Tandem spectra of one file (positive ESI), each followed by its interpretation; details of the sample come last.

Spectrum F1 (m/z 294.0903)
131.0493|0.034,
132.0810|0.120 "C9H10N+",
146.0962|0.029,
160.0756|0.203 "C10H10NO+",
170.0965|0.085,
171.1042|0.410,
174.0913|0.592,
175.0985|0.125,
188.0700|0.060 "C11H10NO2+",
202.0858|0.073 "C12H12NO2+ (loss of CH4N2OS)",
203.0939|1.000,
204.0972|0.083,
234.0583|0.097 "C12H12NO2S+ (loss of CH4N2O)",
236.0737|0.309,
279.0657|0.041,
294.0905|0.358 "C13H16N3O3S+ (precursor)"
ID: Likely formula C13H15N3O3S ([M+H]+, ion C13H16N3O3S+). Confidence 0.97. Retention 17.2 min.
Chance of each structure for C13H15N3O3S [M+H]+: CN(C)c1cccc2c(S(=O)(=O)NNC=O)cccc12 (in silico), p=0.13 | not listed, p=0.87

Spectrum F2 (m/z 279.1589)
57.0705|0.164 "C4H9+",
90.9367|0.032,
131.0489|0.044 "C9H7O+",
132.0805|0.051,
147.0438|0.139 "C9H7O2+",
149.0234|1.000 "C8H5O3+",
150.0263|0.038,
156.0802|0.082,
157.0872|0.042 "C8H13O3+",
160.0758|0.260,
188.0701|0.069,
206.8895|0.040,
220.0422|0.204
ID: Likely formula C16H22O4 ([M+H]+, ion C16H23O4+). Confidence 0.91. Retention 17.3 min.
Chance of each structure for C16H22O4 [M+H]+: Dibutyl phthalate, CCCCOC(=O)c1ccccc1C(=O)OCCCC, p=0.30 | Diisobutyl phthalate, CC(C)COC(=O)c1ccccc1C(=O)OCC(C)C, p=0.07 | not listed, p=0.63

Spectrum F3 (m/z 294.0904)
132.0814|0.081 "C9H10N+",
160.0755|0.175 "C10H10NO+",
170.0961|0.071,
171.1041|0.384,
172.1070|0.027,
174.0912|0.565,
175.0986|0.119,
188.0707|0.054 "C11H10NO2+",
202.0859|0.049 "C12H12NO2+ (loss of CH4N2OS)",
203.0940|1.000,
204.0969|0.074,
234.0582|0.074 "C12H12NO2S+ (loss of CH4N2O)",
236.0741|0.327,
294.0907|0.381 "C13H16N3O3S+ (precursor)"
ID: Likely formula C13H15N3O3S ([M+H]+, ion C13H16N3O3S+). Likely class: Naphthalenes. Confidence 0.97. Retention 17.3 min.
Chance of each structure for C13H15N3O3S [M+H]+: CN(C)c1cccc2c(S(=O)(=O)NNC=O)cccc12 (in silico), p=0.13 | not listed, p=0.87

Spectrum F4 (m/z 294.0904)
132.0807|0.092 "C9H10N+",
146.0965|0.031,
160.0757|0.217 "C10H10NO+",
170.0962|0.093,
171.1041|0.421,
172.1077|0.030,
174.0912|0.597,
175.0984|0.108,
186.0907|0.033,
187.0986|0.032,
188.0703|0.048 "C11H10NO2+",
202.0863|0.057 "C12H12NO2+ (loss of CH4N2OS)",
203.0940|1.000,
204.0972|0.063,
234.0575|0.080 "C12H12NO2S+ (loss of CH4N2O)",
236.0736|0.284,
279.0662|0.042,
294.0903|0.350 "C13H16N3O3S+ (precursor)"
ID: Likely formula C13H15N3O3S ([M+H]+, ion C13H16N3O3S+). Likely class: Naphthalenes. Confidence 0.97. Retention 17.3 min.
Chance of each structure for C13H15N3O3S [M+H]+: CN(C)c1cccc2c(S(=O)(=O)NNC=O)cccc12 (in silico), p=0.13 | not listed, p=0.87

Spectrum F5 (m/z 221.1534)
57.0706|0.844 "C4H9+",
63.0474|0.110,
69.0703|0.096 "C5H9+",
83.0861|0.138 "C6H11+",
107.0856|0.179 "C8H11+",
109.1013|0.397 "C8H13+",
111.0809|0.716 "C7H11O+",
114.8529|0.095,
115.8363|0.092,
119.0856|0.105 "C9H11+",
121.0650|0.205 "C8H9O+",
121.1012|0.098 "C9H13+",
123.1167|0.112 "C9H15+ (loss of C5H6O2)",
135.0798|0.120 "C9H11O+ (loss of C5H10O)",
137.0958|0.738 "C9H13O+ (loss of C5H8O)",
153.0905|0.407 "C9H13O2+ (loss of C5H8)",
158.0599|0.556,
161.0961|0.208 "C11H13O+ (loss of C3H8O)",
165.0905|0.376 "C10H13O2+ (loss of C4H8)",
175.1477|0.446 "C13H19+ (loss of CH2O2)",
189.0233|0.110,
192.0482|0.090,
193.1589|1.000 "C13H21O+ (loss of CO)",
204.0479|0.173,
221.1520|0.124 "C14H21O2+ (precursor)"
ID: The ion is C14H21O2+. Confidence 1.00. Retention 17.3 min.

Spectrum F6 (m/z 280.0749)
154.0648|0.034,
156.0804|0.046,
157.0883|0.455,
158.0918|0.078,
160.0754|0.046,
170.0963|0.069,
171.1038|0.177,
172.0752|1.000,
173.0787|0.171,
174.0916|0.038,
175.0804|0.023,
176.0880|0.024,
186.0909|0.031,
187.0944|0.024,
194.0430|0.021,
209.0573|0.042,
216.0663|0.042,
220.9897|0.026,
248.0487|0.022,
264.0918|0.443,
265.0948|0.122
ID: Unassigned. Retention 17.3 min.

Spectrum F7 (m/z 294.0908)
132.0808|0.051 "C9H10N+",
160.0757|0.093 "C10H10NO+",
170.0964|0.274,
171.1041|1.000,
172.1077|0.080,
174.0912|0.294,
175.0983|0.057,
186.0912|0.034,
188.0704|0.029,
202.0860|0.031,
203.0939|0.391,
204.0968|0.028,
234.0580|0.049 "C12H12NO2S+ (loss of CH4N2O)",
236.0738|0.230,
237.0771|0.025,
279.0659|0.024,
294.0901|0.264 "C13H16N3O3S+ (precursor)"
ID: Likely formula C13H15N3O3S ([M+H]+, ion C13H16N3O3S+). Likely class: Naphthalenes. Confidence 0.98. Retention 17.3 min.
Chance of each structure for C13H15N3O3S [M+H]+: CN(C)c1cccc2c(S(=O)(=O)NNC=O)cccc12 (in silico), p=0.13 | not listed, p=0.87

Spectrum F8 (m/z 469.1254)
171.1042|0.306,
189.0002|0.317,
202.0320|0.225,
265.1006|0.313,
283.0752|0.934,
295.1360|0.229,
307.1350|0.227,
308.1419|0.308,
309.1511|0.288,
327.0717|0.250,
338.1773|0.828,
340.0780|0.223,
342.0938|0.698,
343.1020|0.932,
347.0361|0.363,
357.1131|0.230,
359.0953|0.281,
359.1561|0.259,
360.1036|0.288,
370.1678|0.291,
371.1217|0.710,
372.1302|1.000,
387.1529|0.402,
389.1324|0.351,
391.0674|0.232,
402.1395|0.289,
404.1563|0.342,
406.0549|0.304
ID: No annotation. Retention 17.3 min.

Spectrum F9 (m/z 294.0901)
132.0806|0.040,
156.0807|0.022,
160.0756|0.101 "C10H10NO+",
170.0963|0.280,
171.1041|1.000,
172.1078|0.094,
174.0911|0.298,
175.0973|0.055,
185.1073|0.022,
186.0910|0.037,
202.0860|0.026,
203.0939|0.392,
204.0977|0.031,
234.0583|0.051 "C12H12NO2S+ (loss of CH4N2O)",
236.0739|0.227,
237.0773|0.028,
279.0673|0.023,
294.0903|0.233 "C13H16N3O3S+ (precursor)"
ID: Likely formula C13H15N3O3S ([M+H]+, ion C13H16N3O3S+). Confidence 0.98. Retention 17.3 min.
Chance of each structure for C13H15N3O3S [M+H]+: CN(C)c1cccc2c(S(=O)(=O)NNC=O)cccc12 (in silico), p=0.13 | not listed, p=0.87

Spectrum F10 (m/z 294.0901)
132.0811|0.042 "C9H10N+",
156.0803|0.026,
160.0756|0.094 "C10H10NO+",
170.0963|0.255,
171.1041|1.000,
172.1077|0.078,
174.0912|0.278,
175.0988|0.053,
186.0907|0.029,
188.0705|0.026,
202.0869|0.024,
203.0939|0.402,
204.0971|0.028,
234.0584|0.048 "C12H12NO2S+ (loss of CH4N2O)",
236.0738|0.223,
237.0765|0.035,
279.0666|0.028,
294.0902|0.239 "C13H16N3O3S+ (precursor)"
ID: Likely formula C13H15N3O3S ([M+H]+, ion C13H16N3O3S+). Likely class: Naphthalenes. Confidence 0.98. Retention 17.3 min.
Chance of each structure for C13H15N3O3S [M+H]+: CN(C)c1cccc2c(S(=O)(=O)NNC=O)cccc12 (in silico), p=0.13 | not listed, p=0.87

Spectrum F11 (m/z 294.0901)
132.0810|0.046 "C9H10N+",
156.0807|0.022,
160.0756|0.100 "C10H10NO+",
170.0963|0.251,
171.1041|1.000,
172.1076|0.081,
174.0912|0.272,
175.0989|0.057,
186.0916|0.028,
188.0699|0.031,
202.0860|0.025,
203.0939|0.437,
204.0985|0.024,
234.0579|0.050 "C12H12NO2S+ (loss of CH4N2O)",
236.0738|0.209,
237.0767|0.026,
279.0655|0.026,
294.0902|0.244 "C13H16N3O3S+ (precursor)"
ID: Likely formula C13H15N3O3S ([M+H]+, ion C13H16N3O3S+). Confidence 0.98. Retention 17.3 min.
Chance of each structure for C13H15N3O3S [M+H]+: CN(C)c1cccc2c(S(=O)(=O)NNC=O)cccc12 (in silico), p=0.13 | not listed, p=0.87

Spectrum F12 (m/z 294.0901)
132.0807|0.043 "C9H10N+",
146.0962|0.023,
156.0805|0.025,
160.0759|0.100 "C10H10NO+",
170.0964|0.239,
171.1041|1.000,
172.1077|0.090,
174.0913|0.277,
175.0982|0.051,
186.0917|0.029,
188.0699|0.028,
202.0860|0.030,
203.0940|0.418,
204.0975|0.033,
234.0583|0.044 "C12H12NO2S+ (loss of CH4N2O)",
236.0739|0.223,
237.0772|0.037,
279.0668|0.024,
294.0901|0.252 "C13H16N3O3S+ (precursor)"
ID: Likely formula C13H15N3O3S ([M+H]+, ion C13H16N3O3S+). Likely class: Naphthalenes. Confidence 0.98. Retention 17.4 min.
Chance of each structure for C13H15N3O3S [M+H]+: CN(C)c1cccc2c(S(=O)(=O)NNC=O)cccc12 (in silico), p=0.13 | not listed, p=0.87

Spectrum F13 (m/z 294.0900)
132.0810|0.051 "C9H10N+",
156.0807|0.025,
160.0755|0.093 "C10H10NO+",
170.0964|0.227,
171.1041|1.000,
172.1077|0.098,
174.0912|0.275,
175.0983|0.052,
186.0911|0.029,
188.0702|0.026,
202.0860|0.022,
203.0939|0.376,
204.0977|0.033,
234.0582|0.050 "C12H12NO2S+ (loss of CH4N2O)",
236.0737|0.221,
237.0768|0.034,
279.0674|0.030,
294.0900|0.214 "C13H16N3O3S+ (precursor)"
ID: Likely formula C13H15N3O3S ([M+H]+, ion C13H16N3O3S+). Likely class: Naphthalenes. Confidence 0.98. Retention 17.4 min.
Chance of each structure for C13H15N3O3S [M+H]+: CN(C)c1cccc2c(S(=O)(=O)NNC=O)cccc12 (in silico), p=0.13 | not listed, p=0.87

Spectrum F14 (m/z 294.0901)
132.0808|0.047 "C9H10N+",
156.0809|0.026,
160.0756|0.076 "C10H10NO+",
170.0963|0.209,
171.1041|1.000,
172.1076|0.086,
174.0912|0.265,
175.0983|0.048,
188.0707|0.027,
202.0865|0.023,
203.0939|0.376,
204.0971|0.033,
234.0579|0.036,
236.0737|0.228,
237.0771|0.032,
279.0654|0.030,
294.0901|0.227 "C13H16N3O3S+ (precursor)"
ID: Likely formula C13H15N3O3S ([M+H]+, ion C13H16N3O3S+). Confidence 0.98. Retention 17.4 min.
Chance of each structure for C13H15N3O3S [M+H]+: CN(C)c1cccc2c(S(=O)(=O)NNC=O)cccc12 (in silico), p=0.13 | not listed, p=0.87

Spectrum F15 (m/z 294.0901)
132.0808|0.047 "C9H10N+",
156.0806|0.024,
160.0755|0.105 "C10H10NO+",
170.0963|0.217,
171.1041|1.000,
172.1077|0.073,
174.0912|0.281,
175.0985|0.049,
186.0907|0.033,
188.0711|0.031,
202.0864|0.027,
203.0939|0.385,
204.0973|0.035,
234.0578|0.041 "C12H12NO2S+ (loss of CH4N2O)",
236.0738|0.238,
237.0762|0.030,
279.0659|0.029,
294.0902|0.259 "C13H16N3O3S+ (precursor)"
ID: Likely formula C13H15N3O3S ([M+H]+, ion C13H16N3O3S+). Likely class: Naphthalenes. Confidence 0.98. Retention 17.4 min.
Chance of each structure for C13H15N3O3S [M+H]+: CN(C)c1cccc2c(S(=O)(=O)NNC=O)cccc12 (in silico), p=0.13 | not listed, p=0.87

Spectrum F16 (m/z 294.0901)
132.0807|0.058 "C9H10N+",
160.0756|0.101 "C10H10NO+",
170.0964|0.193,
171.1041|1.000,
172.1075|0.056,
174.0913|0.253,
175.0981|0.051,
186.0916|0.025,
188.0708|0.029,
202.0861|0.025,
203.0939|0.384,
204.0980|0.031,
234.0584|0.039,
236.0738|0.221,
237.0764|0.022,
279.0670|0.021,
294.0902|0.230 "C13H16N3O3S+ (precursor)"
ID: Likely formula C13H15N3O3S ([M+H]+, ion C13H16N3O3S+). Confidence 0.98. Retention 17.4 min.
Chance of each structure for C13H15N3O3S [M+H]+: CN(C)c1cccc2c(S(=O)(=O)NNC=O)cccc12 (in silico), p=0.13 | not listed, p=0.87

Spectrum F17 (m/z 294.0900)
132.0807|0.048 "C9H10N+",
156.0809|0.028,
160.0755|0.093 "C10H10NO+",
170.0963|0.216,
171.1041|1.000,
172.1078|0.072,
174.0912|0.273,
175.0987|0.048,
186.0914|0.030,
188.0706|0.028,
203.0939|0.396,
204.0972|0.028,
221.0504|0.021,
234.0575|0.040 "C12H12NO2S+ (loss of CH4N2O)",
236.0738|0.231,
237.0776|0.026,
279.0656|0.030,
294.0901|0.186 "C13H16N3O3S+ (precursor)"
ID: Likely formula C13H15N3O3S ([M+H]+, ion C13H16N3O3S+). Likely class: Naphthalenes. Confidence 0.98. Retention 17.4 min.
Chance of each structure for C13H15N3O3S [M+H]+: CN(C)c1cccc2c(S(=O)(=O)NNC=O)cccc12 (in silico), p=0.13 | not listed, p=0.87

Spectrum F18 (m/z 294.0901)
132.0807|0.045 "C9H10N+",
160.0757|0.105 "C10H10NO+",
170.0964|0.225,
171.1041|1.000,
172.1075|0.080,
174.0913|0.282,
175.0988|0.067,
186.0911|0.026,
188.0707|0.029,
202.0862|0.023,
203.0939|0.390,
204.0977|0.037,
234.0582|0.041 "C12H12NO2S+ (loss of CH4N2O)",
236.0739|0.249,
237.0768|0.032,
279.0671|0.031,
294.0901|0.230 "C13H16N3O3S+ (precursor)"
ID: Likely formula C13H15N3O3S ([M+H]+, ion C13H16N3O3S+). Likely class: Naphthalenes. Confidence 0.98. Retention 17.4 min.
Chance of each structure for C13H15N3O3S [M+H]+: CN(C)c1cccc2c(S(=O)(=O)NNC=O)cccc12 (in silico), p=0.13 | not listed, p=0.87

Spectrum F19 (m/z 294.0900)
132.0807|0.043 "C9H10N+",
156.0812|0.027,
160.0754|0.093 "C10H10NO+",
170.0963|0.245,
171.1041|1.000,
172.1077|0.085,
174.0912|0.253,
175.0981|0.049,
186.0914|0.025,
188.0705|0.023,
203.0939|0.385,
204.0972|0.030,
234.0580|0.045 "C12H12NO2S+ (loss of CH4N2O)",
236.0737|0.203,
237.0768|0.033,
279.0670|0.023,
294.0901|0.224 "C13H16N3O3S+ (precursor)"
ID: Likely formula C13H15N3O3S ([M+H]+, ion C13H16N3O3S+). Confidence 0.98. Retention 17.4 min.
Chance of each structure for C13H15N3O3S [M+H]+: CN(C)c1cccc2c(S(=O)(=O)NNC=O)cccc12 (in silico), p=0.13 | not listed, p=0.87

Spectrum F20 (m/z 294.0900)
132.0806|0.038,
156.0805|0.024,
160.0755|0.094 "C10H10NO+",
170.0963|0.216,
171.1041|1.000,
172.1078|0.072,
174.0912|0.275,
175.0987|0.051,
186.0909|0.032,
188.0702|0.022,
203.0940|0.387,
204.0970|0.020,
234.0582|0.044 "C12H12NO2S+ (loss of CH4N2O)",
236.0739|0.193,
237.0772|0.032,
279.0661|0.028,
294.0901|0.230 "C13H16N3O3S+ (precursor)"
ID: Likely formula C13H15N3O3S ([M+H]+, ion C13H16N3O3S+). Likely class: Naphthalenes. Confidence 0.98. Retention 17.4 min.
Chance of each structure for C13H15N3O3S [M+H]+: CN(C)c1cccc2c(S(=O)(=O)NNC=O)cccc12 (in silico), p=0.13 | not listed, p=0.87

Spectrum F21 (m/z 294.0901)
132.0807|0.044 "C9H10N+",
156.0805|0.033,
160.0757|0.086 "C10H10NO+",
170.0964|0.200,
171.1041|1.000,
172.1077|0.070,
174.0912|0.266,
175.0989|0.048,
186.0905|0.029,
188.0699|0.027,
202.0863|0.029,
203.0939|0.388,
204.0972|0.030,
234.0574|0.037,
236.0739|0.215,
237.0780|0.034,
279.0674|0.035,
294.0902|0.237 "C13H16N3O3S+ (precursor)"
ID: Likely formula C13H15N3O3S ([M+H]+, ion C13H16N3O3S+). Confidence 0.98. Retention 17.5 min.
Chance of each structure for C13H15N3O3S [M+H]+: CN(C)c1cccc2c(S(=O)(=O)NNC=O)cccc12 (in silico), p=0.13 | not listed, p=0.87

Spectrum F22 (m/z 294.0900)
132.0809|0.052 "C9H10N+",
156.0807|0.022,
160.0756|0.094 "C10H10NO+",
170.0964|0.219,
171.1042|1.000,
172.1078|0.067,
174.0913|0.260,
175.0988|0.042,
186.0912|0.024,
188.0704|0.026,
203.0940|0.378,
204.0972|0.032,
221.0502|0.020,
234.0578|0.041 "C12H12NO2S+ (loss of CH4N2O)",
236.0739|0.213,
237.0766|0.025,
279.0675|0.029,
294.0901|0.228 "C13H16N3O3S+ (precursor)"
ID: Likely formula C13H15N3O3S ([M+H]+, ion C13H16N3O3S+). Likely class: Naphthalenes. Confidence 0.98. Retention 17.5 min.
Chance of each structure for C13H15N3O3S [M+H]+: CN(C)c1cccc2c(S(=O)(=O)NNC=O)cccc12 (in silico), p=0.13 | not listed, p=0.87

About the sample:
Source given for the study: environmental samples
Method: carbonyl derivatization
Material: fracking fluid
Study: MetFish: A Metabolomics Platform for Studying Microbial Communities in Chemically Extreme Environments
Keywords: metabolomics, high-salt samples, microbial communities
